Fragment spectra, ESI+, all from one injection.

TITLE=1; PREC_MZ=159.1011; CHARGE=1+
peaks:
MZ=89.9390|INT=6;MZ=95.0830|INT=9;MZ=97.0643|INT=20 (C6H9O+ loss of C2H6O2);MZ=97.9917|INT=7;MZ=99.0723|INT=7
MZ=105.0306|INT=5;MZ=111.0797|INT=4 (C7H11O+ loss of CH4O2);MZ=128.9408|INT=8;MZ=141.0910|INT=100 (C8H13O2+ loss of H2O);MZ=159.1017|INT=6 (C8H15O3+ (precursor))
END
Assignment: C8H15O3+; most likely C8H14O3 as [M+H]+. No structure assigned. Retention 62 s.

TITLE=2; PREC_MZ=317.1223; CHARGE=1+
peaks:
MZ=81.0340|INT=3;MZ=105.0342|INT=11 (C7H5O+);MZ=106.0387|INT=3;MZ=149.0588|INT=100 (C9H9O2+);MZ=150.0621|INT=8
MZ=152.0483|INT=5;MZ=167.0701|INT=4;MZ=178.0639|INT=4;MZ=181.0518|INT=3;MZ=181.0815|INT=3
MZ=182.0590|INT=8;MZ=183.0616|INT=5;MZ=185.0791|INT=5;MZ=193.0878|INT=3;MZ=194.0572|INT=20 (C10H10O4+•)
MZ=197.0800|INT=11 (C10H13O4+);MZ=209.0797|INT=13 (C11H13O4+);MZ=227.0914|INT=12 (C11H15O5+ loss of C3H6O3);MZ=235.0905|INT=3;MZ=251.0927|INT=4
MZ=263.0900|INT=5 (C14H15O5+ loss of 3 H2O);MZ=281.1017|INT=10 (C14H17O6+ loss of 2 H2O)
END
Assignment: The ion is C14H21O8+. Possibly formed in the source. Retention 124 s.

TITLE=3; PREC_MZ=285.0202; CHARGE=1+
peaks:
MZ=92.0493|INT=15 (C6H6N+);MZ=108.0441|INT=16 (C6H6NO+);MZ=120.0556|INT=2;MZ=130.0162|INT=3 (C4H5ClN3+);MZ=156.0108|INT=100 (C6H6NO2S+)
MZ=157.0135|INT=3;MZ=158.0066|INT=3;MZ=235.0848|INT=3;MZ=283.1505|INT=4;MZ=285.0202|INT=54 (C10H10ClN4O2S+ (precursor))
END
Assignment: [M+H]+, C10H9ClN4O2S, c1cc(S(=O)(=O)Nc2ccc(Cl)nn2)ccc1N, Sulfachloropyridazine [level 2] The isomer Sulfaclozine (Nc1ccc(S(=O)(=O)Nc2cncc(Cl)n2)cc1) fits about as well. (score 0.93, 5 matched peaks). Retention 153 s.

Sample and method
Source: Homo sapiens
Instrument: maXis
Study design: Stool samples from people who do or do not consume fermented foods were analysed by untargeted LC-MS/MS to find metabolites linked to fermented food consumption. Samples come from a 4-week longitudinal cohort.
Material: feces
Data set: Danone fermentation study
